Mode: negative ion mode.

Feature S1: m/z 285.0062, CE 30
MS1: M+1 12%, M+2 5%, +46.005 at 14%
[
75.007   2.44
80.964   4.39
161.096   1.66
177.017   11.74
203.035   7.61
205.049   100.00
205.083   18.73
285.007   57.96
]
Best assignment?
Likely formula C11H10O7S ([M-H]-, ion C11H9O7S-). Confidence 0.98. Retention time: 75 s.
Annotated peaks: 80.964 HO3S- | 177.017 C9H5O4- | 203.035 C11H7O4- loss of H2O3S | 205.049 C11H9O4- loss of SO3 | 285.007 C11H9O7S- precursor

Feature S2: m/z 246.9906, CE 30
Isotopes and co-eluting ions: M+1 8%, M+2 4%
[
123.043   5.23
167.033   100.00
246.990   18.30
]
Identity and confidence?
Likely formula C8H8O7S ([M-H]-, ion C8H7O7S-). Confidence 0.99. Retention time: 76 s.
Annotated peaks: 123.043 C7H7O2- | 167.033 C8H7O4- loss of SO3 | 246.990 C8H7O7S- precursor
Chance of each structure for C8H8O7S [M-H]-: 12% 2-[4-hydroxy-3-(sulfooxy)phenyl]acetic acid, O=C(O)Cc1ccc(O)c(OS(=O)(=O)O)c1 | 7% vanillic acid sulfateacid lactone, COc1cc(C(=O)O)ccc1OS(=O)(=O)O | 5% 4-methoxy-3-(sulfooxy)benzoic acid, COc1ccc(C(=O)O)cc1OS(=O)(=O)O | 76% other

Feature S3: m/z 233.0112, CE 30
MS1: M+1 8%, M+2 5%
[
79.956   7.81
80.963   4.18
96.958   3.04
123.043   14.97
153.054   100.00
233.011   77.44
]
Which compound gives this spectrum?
Likely formula C8H10O6S ([M-H]-, ion C8H9O6S-). Class: Organic sulfuric acids and derivatives. Confidence 0.99. Retention time: 77 s.
Annotated peaks: 80.963 HO3S- | 123.043 C7H7O2- | 153.054 C8H9O3- loss of SO3 | 233.011 C8H9O6S- precursor
Chance of each structure for C8H10O6S [M-H]-: 9% Hydroxy Tyrosol 4-Sulfate, O=S(=O)(O)Oc1ccc(CCO)cc1O | 6% Hydroxytyrosol 3'-sulfate, O=S(=O)(O)Oc1cc(CCO)ccc1O | 85% other

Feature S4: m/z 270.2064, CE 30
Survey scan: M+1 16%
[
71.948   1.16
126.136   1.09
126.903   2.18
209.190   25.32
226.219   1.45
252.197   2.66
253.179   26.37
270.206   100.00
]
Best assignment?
Likely formula C15H29NO3 ([M-H]-, ion C15H28NO3-). Class: Fatty Acyls. Confidence 0.99. Retention time: 80 s.
Annotated peaks: 209.190 C14H25O- loss of CH3NO2 | 252.197 C15H26NO2- loss of H2O | 253.179 C15H25O3- loss of NH3 | 270.206 C15H28NO3- precursor
Chance of each structure for C15H29NO3 [M-H]-: 20% 15-amino-15-oxopentadecanoic acid, NC(=O)CCCCCCCCCCCCCC(=O)O (in silico) | 80% other

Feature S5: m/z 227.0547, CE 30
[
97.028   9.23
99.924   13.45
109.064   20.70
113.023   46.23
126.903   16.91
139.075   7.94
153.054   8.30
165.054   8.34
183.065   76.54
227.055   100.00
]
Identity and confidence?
Composition C10H11O6-; not identified further. Confidence 0.98. Retention time: 81 s.
Annotated peaks: 97.028 C5H5O2- | 109.064 C7H9O- | 113.023 C5H5O3- | 139.075 C8H11O2- loss of C2O4 | 153.054 C8H9O3- loss of C2H2O3 | 165.054 C9H9O3- loss of CH2O3 | 183.065 C9H11O4- loss of CO2 | 227.055 C10H11O6- precursor

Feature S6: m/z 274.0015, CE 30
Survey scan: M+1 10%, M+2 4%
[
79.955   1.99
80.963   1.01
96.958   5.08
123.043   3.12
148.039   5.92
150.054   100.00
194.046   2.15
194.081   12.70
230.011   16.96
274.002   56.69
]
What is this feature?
Likely formula C9H9NO7S ([M-H]-, ion C9H8NO7S-). Confidence 0.99. Retention time: 82 s.
Annotated peaks: 96.958 HO4S- | 148.039 C8H6NO2- | 150.054 C8H8NO2- | 230.011 C8H8NO5S- loss of CO2 | 274.002 C9H8NO7S- precursor

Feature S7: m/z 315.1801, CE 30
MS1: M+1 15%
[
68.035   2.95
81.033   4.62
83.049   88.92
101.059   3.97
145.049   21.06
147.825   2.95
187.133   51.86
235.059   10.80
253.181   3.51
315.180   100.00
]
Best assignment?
Likely formula C16H28O6 ([M-H]-, ion C16H27O6-). Class: Fatty Acyls. Confidence 0.98. Retention time: 83 s.
Annotated peaks: 81.033 C5H5O- | 83.049 C5H7O- | 101.059 C5H9O2- | 145.049 C6H9O4- | 187.133 C10H19O3- | 315.180 C16H27O6- precursor
Chance of each structure for C16H28O6 [M-H]-: 16% O=C(O)CCCCCCCCCOC(=O)CCCCC(=O)O (in silico) | 84% other

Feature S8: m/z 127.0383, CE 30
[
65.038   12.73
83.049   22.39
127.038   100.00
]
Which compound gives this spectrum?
Composition C6H7O3-; not identified further. Confidence 1.00. Retention time: 83 s.
Annotated peaks: 65.038 C5H5- loss of CH2O3 | 83.049 C5H7O- loss of CO2 | 127.038 C6H7O3- precursor

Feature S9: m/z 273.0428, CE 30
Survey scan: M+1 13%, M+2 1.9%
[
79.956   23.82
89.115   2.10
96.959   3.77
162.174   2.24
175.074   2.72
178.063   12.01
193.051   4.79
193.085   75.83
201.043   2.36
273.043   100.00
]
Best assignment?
Likely formula C11H14O6S ([M-H]-, ion C11H13O6S-). Confidence 0.99. Retention time: 84 s.
Annotated peaks: 96.959 HO4S- | 193.085 C11H13O3- loss of SO3 | 273.043 C11H13O6S- precursor
Chance of each structure for C11H14O6S [M-H]-: 11% [4-(4-hydroxybut-1-enyl)-2-methoxyphenyl] hydrogen sulfate, COc1cc(C=CCCO)ccc1OS(=O)(=O)O | 6% COc1cc(C=CC(C)O)ccc1OS(=O)(=O)O (in silico) | 83% other

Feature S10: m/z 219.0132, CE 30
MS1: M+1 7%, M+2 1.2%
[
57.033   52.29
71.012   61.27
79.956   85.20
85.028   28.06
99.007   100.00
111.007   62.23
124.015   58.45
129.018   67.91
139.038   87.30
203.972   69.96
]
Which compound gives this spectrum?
Composition C7H7O8-; not identified further. Confidence 0.91. Retention time: 84 s.
Annotated peaks: 57.033 C3H5O- | 71.012 C3H3O2- | 85.028 C4H5O2- | 99.007 C4H3O3- | 111.007 C5H3O3- | 129.018 C5H5O4- loss of C2H2O4
Chance of each structure: 6% 2-formyloxypropane-1,2,3-tricarboxylic acid, O=COC(CC(=O)O)(CC(=O)O)C(=O)O as [M-H]- | 5% O=C1OC2C(O)C(=O)OC2C1O as [M+HCOO]- | 5% 3-formyloxypropane-1,1,2-tricarboxylic acid, O=COCC(C(=O)O)C(C(=O)O)C(=O)O as [M-H]- | 4% 2-(2-formyloxy-2-oxoethyl)-2-hydroxybutanedioic acid, O=COC(=O)CC(O)(CC(=O)O)C(=O)O as [M-H]- | 80% other

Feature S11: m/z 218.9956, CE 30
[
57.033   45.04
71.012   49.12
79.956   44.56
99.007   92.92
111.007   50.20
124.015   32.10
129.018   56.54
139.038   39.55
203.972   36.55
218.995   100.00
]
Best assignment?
Likely formula C7H8O6S ([M-H]-, ion C7H7O6S-). Class: Organic sulfuric acids and derivatives. Confidence 1.00. Retention time: 85 s.
Annotated peaks: 57.033 C3H5O- | 71.012 C3H3O2- | 99.007 C4H3O3- | 111.007 C5H3O3- | 129.018 C5H5O4- loss of C2H2O2S | 139.038 C7H7O3- loss of SO3 | 218.995 C7H7O6S- precursor
Chance of each structure for C7H8O6S [M-H]-: 7% COc1cc(OS(=O)(=O)O)ccc1O (in silico) | 6% (4-hydroxy-2-methoxyphenyl) hydrogen sulfate, COc1cc(O)ccc1OS(=O)(=O)O | 4% 2-methylpyrogallol sulfate, COc1c(O)cccc1OS(=O)(=O)O | 83% other

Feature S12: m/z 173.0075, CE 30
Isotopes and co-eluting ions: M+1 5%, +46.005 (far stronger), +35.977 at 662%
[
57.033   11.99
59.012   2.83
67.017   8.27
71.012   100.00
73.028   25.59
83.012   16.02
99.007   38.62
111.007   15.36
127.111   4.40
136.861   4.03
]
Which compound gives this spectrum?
Likely formula C6H6O6 ([M-H]-, ion C6H5O6-). Confidence 0.91. Retention time: 85 s.
Annotated peaks: 57.033 C3H5O- | 67.017 C4H3O- | 71.012 C3H3O2- | 73.028 C3H5O2- loss of C3O4 | 83.012 C4H3O2- loss of C2H2O4 | 99.007 C4H3O3- loss of C2H2O3 | 111.007 C5H3O3- loss of CH2O3

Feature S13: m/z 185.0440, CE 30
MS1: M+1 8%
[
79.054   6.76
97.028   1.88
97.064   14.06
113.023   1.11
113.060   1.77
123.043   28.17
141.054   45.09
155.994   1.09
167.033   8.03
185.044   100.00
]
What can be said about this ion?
Likely formula C8H10O5 ([M-H]-, ion C8H9O5-). Confidence 0.99. Retention time: 86 s.
Annotated peaks: 79.054 C6H7- | 97.028 C5H5O2- loss of C3H4O3 | 97.064 C6H9O- loss of C2O4 | 123.043 C7H7O2- loss of CH2O3 | 141.054 C7H9O3- loss of CO2 | 167.033 C8H7O4- loss of H2O | 185.044 C8H9O5- precursor
Chance of each structure for C8H10O5 [M-H]-: 14% Endothall, O=C(O)C1C2CCC(O2)C1C(=O)O | 10% 3-(2-hydroxy-4-methyl-5-oxo-2H-furan-3-yl)propanoic acid, CC1=C(CCC(=O)O)C(O)OC1=O | 4% O=C(O)C1=CC(O)CC(C(=O)O)C1 (in silico) | 72% other

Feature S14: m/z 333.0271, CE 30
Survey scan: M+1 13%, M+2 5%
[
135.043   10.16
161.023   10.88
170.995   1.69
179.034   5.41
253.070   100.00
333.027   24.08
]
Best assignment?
Likely formula C12H14O9S ([M-H]-, ion C12H13O9S-). Confidence 0.99. Retention time: 86 s.
Annotated peaks: 135.043 C8H7O2- | 161.023 C9H5O3- | 179.034 C9H7O4- | 253.070 C12H13O6- loss of SO3 | 333.027 C12H13O9S- precursor
Chance of each structure for C12H14O9S [M-H]-: 7% O=C(C=Cc1ccc(O)c(O)c1)OCC(CO)OS(=O)(=O)O (in silico) | 5% O=C(C=Cc1ccc(O)c(O)c1)OCC(O)COS(=O)(=O)O (in silico) | 88% other

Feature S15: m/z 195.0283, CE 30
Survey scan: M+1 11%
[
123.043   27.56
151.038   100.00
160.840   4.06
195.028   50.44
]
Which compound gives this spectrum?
Likely formula C9H8O5 ([M-H]-, ion C9H7O5-). Class: Benzene and substituted derivatives. Confidence 0.91. Retention time: 86 s.
Annotated peaks: 123.043 C7H7O2- loss of C2O3 | 151.038 C8H7O3- loss of CO2 | 195.028 C9H7O5- precursor

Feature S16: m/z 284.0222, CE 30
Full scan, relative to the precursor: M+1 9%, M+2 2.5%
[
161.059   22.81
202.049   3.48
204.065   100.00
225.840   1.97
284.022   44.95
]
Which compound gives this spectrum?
Likely formula C11H11NO6S ([M-H]-, ion C11H10NO6S-). Confidence 0.99. Retention time: 89 s.
Annotated peaks: 161.059 C10H9O2- | 204.065 C11H10NO3- loss of SO3 | 284.022 C11H10NO6S- precursor

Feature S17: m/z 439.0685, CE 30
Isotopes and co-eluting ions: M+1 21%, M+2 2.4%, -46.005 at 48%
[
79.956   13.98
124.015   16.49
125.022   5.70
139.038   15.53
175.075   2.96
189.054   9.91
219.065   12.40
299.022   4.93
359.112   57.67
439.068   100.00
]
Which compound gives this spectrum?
Composition C19H19O10S-; not identified further. This ion alone may not settle the call. Confidence 0.93. Retention time: 89 s.
Annotated peaks: 125.022 C6H5O3- | 139.038 C7H7O3- | 175.075 C11H11O2- | 189.054 C11H9O3- | 219.065 C12H11O4- | 299.022 C12H11O7S- | 359.112 C19H19O7- loss of SO3 | 439.068 C19H19O10S- precursor

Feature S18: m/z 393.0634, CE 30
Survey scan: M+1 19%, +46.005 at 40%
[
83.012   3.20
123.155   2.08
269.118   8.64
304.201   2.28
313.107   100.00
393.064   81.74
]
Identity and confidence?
Likely formula C18H18O8S ([M-H]-, ion C18H17O8S-). Class: Furanoid lignans. Confidence 0.95. Retention time: 90 s.
Annotated peaks: 269.118 C17H17O3- | 313.107 C18H17O5- loss of SO3 | 393.064 C18H17O8S- precursor

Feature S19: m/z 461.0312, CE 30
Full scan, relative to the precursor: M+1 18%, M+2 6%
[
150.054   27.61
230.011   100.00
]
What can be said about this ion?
Composition C16H17N2O10S2-; not identified further. Confidence 0.99. Retention time: 90 s.
Annotated peaks: 150.054 C8H8NO2-

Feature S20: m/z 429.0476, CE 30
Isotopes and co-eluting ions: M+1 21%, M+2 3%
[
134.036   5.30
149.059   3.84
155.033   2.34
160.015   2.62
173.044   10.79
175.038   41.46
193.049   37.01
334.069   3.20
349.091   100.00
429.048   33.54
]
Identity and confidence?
Likely formula C17H18O11S ([M-H]-, ion C17H17O11S-). Class: Cinnamic acids and derivatives. Confidence 0.98. Retention time: 90 s.
Annotated peaks: 173.044 C7H9O5- | 175.038 C10H7O3- | 193.049 C10H9O4- | 349.091 C17H17O8- loss of SO3 | 429.048 C17H17O11S- precursor
Chance of each structure for C17H18O11S [M-H]-: 13% COc1cc(C=CC(=O)OC2CC3(O)CC(OC3=O)C2O)ccc1OS(=O)(=O)O (in silico) | 4% COc1cc(C=CC(=O)OC2C(O)CC3(O)CC2OC3=O)ccc1OS(=O)(=O)O (in silico) | 3% COc1cc(C=CC(=O)OC2CC(C(=O)O)=CC(O)C2OS(=O)(=O)O)ccc1O (in silico) | 80% other

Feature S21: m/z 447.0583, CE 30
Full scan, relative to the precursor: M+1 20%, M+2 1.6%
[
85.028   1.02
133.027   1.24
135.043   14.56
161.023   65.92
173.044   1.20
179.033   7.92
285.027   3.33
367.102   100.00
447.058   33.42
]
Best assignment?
Likely formula C17H20O12S ([M-H]-, ion C17H19O12S-). Confidence 0.99. Retention time: 90 s.
Annotated peaks: 135.043 C8H7O2- | 161.023 C9H5O3- | 179.033 C9H7O4- | 367.102 C17H19O9- loss of SO3 | 447.058 C17H19O12S- precursor

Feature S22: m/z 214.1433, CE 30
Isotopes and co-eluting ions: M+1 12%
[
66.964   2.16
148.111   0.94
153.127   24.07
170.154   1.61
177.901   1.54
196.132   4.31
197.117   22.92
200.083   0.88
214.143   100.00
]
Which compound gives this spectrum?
Likely formula C11H21NO3 ([M-H]-, ion C11H20NO3-). Class: Fatty Acyls. Confidence 1.00. Retention time: 91 s.
Annotated peaks: 153.127 C10H17O- loss of CH3NO2 | 170.154 C10H20NO- loss of CO2 | 196.132 C11H18NO2- loss of H2O | 197.117 C11H17O3- loss of NH3 | 214.143 C11H20NO3- precursor
Chance of each structure for C11H21NO3 [M-H]-: 15% 11-amino-11-oxoundecanoic acid, NC(=O)CCCCCCCCCC(=O)O (in silico) | 85% other

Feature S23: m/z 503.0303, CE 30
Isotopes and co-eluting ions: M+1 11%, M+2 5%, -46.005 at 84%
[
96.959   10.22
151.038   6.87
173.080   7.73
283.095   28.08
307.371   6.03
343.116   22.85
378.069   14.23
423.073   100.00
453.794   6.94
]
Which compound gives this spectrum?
Composition C19H19O12S2-; not identified further. Confidence 0.99. Retention time: 91 s.
Annotated peaks: 96.959 HO4S- | 151.038 C8H7O3- | 173.080 C8H13O4- | 423.073 C19H19O9S- loss of SO3

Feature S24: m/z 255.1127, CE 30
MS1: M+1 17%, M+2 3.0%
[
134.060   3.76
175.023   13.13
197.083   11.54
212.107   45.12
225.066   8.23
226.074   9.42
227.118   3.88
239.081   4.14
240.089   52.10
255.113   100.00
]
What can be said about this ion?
Likely formula C15H16N2O2 ([M-H]-, ion C15H15N2O2-). Confidence 0.97. Retention time: 92 s.
Annotated peaks: 134.060 C8H8NO- | 212.107 C14H14NO- loss of HNCO | 225.066 C13H9N2O2- loss of C2H6 | 227.118 C14H15N2O- loss of CO | 239.081 C14H11N2O2- loss of CH4 | 255.113 C15H15N2O2- precursor

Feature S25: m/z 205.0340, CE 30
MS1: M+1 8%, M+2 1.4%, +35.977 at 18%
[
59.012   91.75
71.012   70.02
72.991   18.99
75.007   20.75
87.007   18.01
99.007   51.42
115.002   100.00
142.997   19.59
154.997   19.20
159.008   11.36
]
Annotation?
Composition C7H9O7-; not identified further. Confidence 1.00. Retention time: 96 s.
Annotated peaks: 59.012 C2H3O2- | 71.012 C3H3O2- | 72.991 C2HO3- | 75.007 C2H3O3- | 87.007 C3H3O3- | 99.007 C4H3O3- | 115.002 C4H3O4- loss of C3H6O3 | 142.997 C5H3O5- loss of C2H6O2

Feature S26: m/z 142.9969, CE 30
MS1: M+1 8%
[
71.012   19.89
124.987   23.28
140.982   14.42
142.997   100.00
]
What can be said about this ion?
Composition C5H3O5-; not identified further. Possibly formed in the source. Confidence 0.90. Retention time: 106 s.
Annotated peaks: 71.012 C3H3O2- loss of C2O3 | 142.997 C5H3O5- precursor

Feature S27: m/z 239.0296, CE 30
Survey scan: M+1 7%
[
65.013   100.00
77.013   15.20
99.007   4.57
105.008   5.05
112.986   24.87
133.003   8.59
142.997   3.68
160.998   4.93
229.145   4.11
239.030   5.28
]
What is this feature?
Ion formula probably C9H7N2O6-. Confidence 0.83. Retention time: 108 s.
Annotated peaks: 65.013 C3HN2- | 77.013 C4HN2- | 99.007 C4H3O3- | 112.986 C4HO4- | 239.030 C9H7N2O6- precursor

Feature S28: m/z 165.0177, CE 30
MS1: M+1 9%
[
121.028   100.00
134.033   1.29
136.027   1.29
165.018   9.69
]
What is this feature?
Likely formula C8H6O4 ([M-H]-, ion C8H5O4-). Confidence 0.95. Retention time: 111 s.
Annotated peaks: 121.028 C7H5O2- loss of CO2 | 165.018 C8H5O4- precursor

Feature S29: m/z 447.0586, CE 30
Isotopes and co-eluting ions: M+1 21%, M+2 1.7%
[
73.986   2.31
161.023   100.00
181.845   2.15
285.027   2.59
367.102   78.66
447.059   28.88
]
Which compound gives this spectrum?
Likely formula C17H20O12S ([M-H]-, ion C17H19O12S-). Confidence 0.99. Retention time: 120 s.
Annotated peaks: 161.023 C9H5O3- | 367.102 C17H19O9- loss of SO3 | 447.059 C17H19O12S- precursor

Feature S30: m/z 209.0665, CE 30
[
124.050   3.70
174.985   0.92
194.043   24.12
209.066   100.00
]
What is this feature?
Composition C8H9N4O3-; not identified further. Confidence 0.92. Retention time: 121 s.
Annotated peaks: 124.050 C5H6N3O- loss of C3H3NO2 | 209.066 C8H9N4O3- precursor

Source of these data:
Mass spectrometer: Thermo Q Exactive Plus Orbitrap
Preparation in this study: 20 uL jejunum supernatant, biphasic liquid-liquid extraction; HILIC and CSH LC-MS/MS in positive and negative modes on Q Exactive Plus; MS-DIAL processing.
Sample: method: HILIC, negative mode; run type: pooled QC; material: Jejunum
Study: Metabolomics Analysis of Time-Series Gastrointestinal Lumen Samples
